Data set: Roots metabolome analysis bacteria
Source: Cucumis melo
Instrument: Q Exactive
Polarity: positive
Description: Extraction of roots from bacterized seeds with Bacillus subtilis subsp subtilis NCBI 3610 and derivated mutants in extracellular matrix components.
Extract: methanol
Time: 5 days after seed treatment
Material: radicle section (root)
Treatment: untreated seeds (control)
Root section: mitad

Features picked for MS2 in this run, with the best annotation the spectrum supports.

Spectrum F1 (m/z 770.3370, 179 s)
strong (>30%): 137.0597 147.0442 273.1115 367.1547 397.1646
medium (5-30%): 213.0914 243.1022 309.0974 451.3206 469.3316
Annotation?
No annotation.

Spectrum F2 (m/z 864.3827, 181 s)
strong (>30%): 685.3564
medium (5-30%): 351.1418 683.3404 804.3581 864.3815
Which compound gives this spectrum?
No confident match or formula.

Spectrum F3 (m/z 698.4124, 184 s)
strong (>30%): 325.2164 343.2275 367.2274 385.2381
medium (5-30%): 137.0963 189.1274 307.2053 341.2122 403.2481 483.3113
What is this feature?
Ion C36H60NO12+, likely [M+NH4]+ of C36H56O12; structure open.
Peak formulas, by exact mass: 403.2481: C24H35O5+ | 385.2381: C24H33O4+ | 367.2274: C24H31O3+ | 343.2275: C22H31O3+ | 341.2122: C22H29O3+ | 325.2164: C22H29O2+ | 307.2053: C22H27O+ | 189.1274: C13H17O+ | 137.0963: C9H13O+
Ranked candidates for C36H56O12 [M+NH4]+: 0.11 CC(C)(O)C=CC(O)C(C)(O)C1C(O)CC2(C)C3CC=C4C(CC(OC5OC(CO)C(O)C(O)C5O)C(=O)C4(C)C)C3(C)C(=O)CC12C (in silico) | 0.06 CC1(C)C(=O)C(OC2OC(CO)C(O)C(O)C2O)CC2C1=CCC1C2(C)C(=O)CC2(C)C(C3(C)OC(C(C)(C)O)CC3O)C(O)CC12C | 0.04 CC(=CC1CC(C)(O)C2C(CC3(C)C4C(O)C=C5C(CC(OC6OC(CO)C(O)C(O)C6O)C(O)C5(C)C)C4(C)C(=O)CC23C)O1)CO | 0.79 none of these
